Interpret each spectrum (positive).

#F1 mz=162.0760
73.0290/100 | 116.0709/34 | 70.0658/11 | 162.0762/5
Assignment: The ion is C6H12NO4+. Confidence 0.99. RT = 12.7 min.
Peak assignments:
- 162.0762: C6H12NO4+ (precursor)
- 116.0709: C5H10NO2+ (loss of CH2O2)
- 73.0290: C3H5O2+ (loss of C3H7NO2)
- 70.0658: C4H8N+ (loss of C2H4O4)

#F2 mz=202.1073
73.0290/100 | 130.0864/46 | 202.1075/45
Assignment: The ion is C9H16NO4+. Likely class: Carboxylic acids and derivatives. Confidence 0.99. RT = 12.8 min.
Peak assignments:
- 202.1075: C9H16NO4+ (precursor)
- 130.0864: C6H12NO2+ (loss of C3H4O2)
- 73.0290: C3H5O2+

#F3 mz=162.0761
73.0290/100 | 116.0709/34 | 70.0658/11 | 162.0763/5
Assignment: The ion is C6H12NO4+. Confidence 0.99. RT = 12.5 min.
Peak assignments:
- 162.0763: C6H12NO4+ (precursor)
- 116.0709: C5H10NO2+ (loss of CH2O2)
- 73.0290: C3H5O2+ (loss of C3H7NO2)
- 70.0658: C4H8N+ (loss of C2H4O4)

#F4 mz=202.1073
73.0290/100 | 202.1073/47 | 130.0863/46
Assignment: The ion is C9H16NO4+. Likely class: Carboxylic acids and derivatives. Confidence 0.99. RT = 12.7 min.
Peak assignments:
- 202.1073: C9H16NO4+ (precursor)
- 130.0863: C6H12NO2+ (loss of C3H4O2)
- 73.0290: C3H5O2+

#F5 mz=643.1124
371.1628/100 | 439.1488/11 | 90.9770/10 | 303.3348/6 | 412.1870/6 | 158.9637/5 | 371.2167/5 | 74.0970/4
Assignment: No confident match or formula. RT = 12.6 min

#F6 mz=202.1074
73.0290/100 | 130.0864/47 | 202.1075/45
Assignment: The ion is C9H16NO4+. Likely class: Carboxylic acids and derivatives. Confidence 0.99. RT = 12.5 min.
Peak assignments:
- 202.1075: C9H16NO4+ (precursor)
- 130.0864: C6H12NO2+ (loss of C3H4O2)
- 73.0290: C3H5O2+

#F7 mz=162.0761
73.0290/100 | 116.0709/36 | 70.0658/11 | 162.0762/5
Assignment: The ion is C6H12NO4+. Confidence 0.99. RT = 12.4 min.
Peak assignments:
- 162.0762: C6H12NO4+ (precursor)
- 116.0709: C5H10NO2+ (loss of CH2O2)
- 73.0290: C3H5O2+ (loss of C3H7NO2)
- 70.0658: C4H8N+ (loss of C2H4O4)

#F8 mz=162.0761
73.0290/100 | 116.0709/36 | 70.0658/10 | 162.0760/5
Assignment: The ion is C6H12NO4+. Confidence 0.99. RT = 12.6 min.
Peak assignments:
- 162.0760: C6H12NO4+ (precursor)
- 116.0709: C5H10NO2+ (loss of CH2O2)
- 73.0290: C3H5O2+ (loss of C3H7NO2)
- 70.0658: C4H8N+ (loss of C2H4O4)

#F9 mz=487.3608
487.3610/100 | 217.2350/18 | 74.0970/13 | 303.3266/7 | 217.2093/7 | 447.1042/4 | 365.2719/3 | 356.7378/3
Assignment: Unassigned. RT = 12.4 min

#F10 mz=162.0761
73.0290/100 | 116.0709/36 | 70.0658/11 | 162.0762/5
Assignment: The ion is C6H12NO4+. Confidence 0.99. RT = 12.4 min.
Peak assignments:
- 162.0762: C6H12NO4+ (precursor)
- 116.0709: C5H10NO2+ (loss of CH2O2)
- 73.0290: C3H5O2+ (loss of C3H7NO2)
- 70.0658: C4H8N+ (loss of C2H4O4)

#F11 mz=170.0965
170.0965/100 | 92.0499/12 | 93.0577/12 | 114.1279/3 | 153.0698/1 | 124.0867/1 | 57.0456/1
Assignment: The ion is C12H12N+. Likely class: Benzene and substituted derivatives. Confidence 1.00. RT = 12.5 min.
Peak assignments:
- 170.0965: C12H12N+ (precursor)
- 153.0698: C12H9+ (loss of NH3)
- 93.0577: C6H7N+•
- 92.0499: C6H6N+ (loss of C6H6)

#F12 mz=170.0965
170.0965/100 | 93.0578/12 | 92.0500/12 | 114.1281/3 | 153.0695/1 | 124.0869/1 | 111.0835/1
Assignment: The ion is C12H12N+. Likely class: Benzene and substituted derivatives. Confidence 1.00. RT = 12.6 min.
Peak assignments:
- 170.0965: C12H12N+ (precursor)
- 153.0695: C12H9+ (loss of NH3)
- 93.0578: C6H7N+•
- 92.0500: C6H6N+ (loss of C6H6)

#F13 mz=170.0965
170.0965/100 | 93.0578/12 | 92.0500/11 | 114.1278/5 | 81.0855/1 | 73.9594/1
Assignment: The ion is C12H12N+. Likely class: Benzene and substituted derivatives. Confidence 1.00. RT = 12.4 min.
Peak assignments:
- 170.0965: C12H12N+ (precursor)
- 93.0578: C6H7N+•
- 92.0500: C6H6N+ (loss of C6H6)

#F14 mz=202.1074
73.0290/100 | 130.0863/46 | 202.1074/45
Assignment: The ion is C9H16NO4+. Likely class: Carboxylic acids and derivatives. Confidence 0.99. RT = 12.4 min.
Peak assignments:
- 202.1074: C9H16NO4+ (precursor)
- 130.0863: C6H12NO2+ (loss of C3H4O2)
- 73.0290: C3H5O2+

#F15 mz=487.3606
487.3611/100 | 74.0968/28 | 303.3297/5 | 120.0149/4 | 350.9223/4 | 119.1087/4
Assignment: Unknown. RT = 12.5 min

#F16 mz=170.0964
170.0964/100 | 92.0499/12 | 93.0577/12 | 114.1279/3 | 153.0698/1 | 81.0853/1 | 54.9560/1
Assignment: The ion is C12H12N+. Likely class: Benzene and substituted derivatives. Confidence 1.00. RT = 12.7 min.
Peak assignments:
- 170.0964: C12H12N+ (precursor)
- 153.0698: C12H9+ (loss of NH3)
- 93.0577: C6H7N+•
- 92.0499: C6H6N+ (loss of C6H6)

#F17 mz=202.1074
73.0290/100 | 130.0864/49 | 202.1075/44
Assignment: The ion is C9H16NO4+. Likely class: Carboxylic acids and derivatives. Confidence 0.99. RT = 12.6 min.
Peak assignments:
- 202.1075: C9H16NO4+ (precursor)
- 130.0864: C6H12NO2+ (loss of C3H4O2)
- 73.0290: C3H5O2+

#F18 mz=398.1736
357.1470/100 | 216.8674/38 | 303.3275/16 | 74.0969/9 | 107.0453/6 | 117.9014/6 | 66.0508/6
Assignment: Unknown. RT = 12.5 min

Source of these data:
Source given for the study: environmental samples
Mass spectrometer: Q Exactive HF
Preparation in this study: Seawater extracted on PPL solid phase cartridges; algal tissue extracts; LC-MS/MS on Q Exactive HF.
Extract: PPL solid phase extraction
Setting: kelp forest site 1
Water position: Mid_water
Material: seawater dissolved organic matter
Project: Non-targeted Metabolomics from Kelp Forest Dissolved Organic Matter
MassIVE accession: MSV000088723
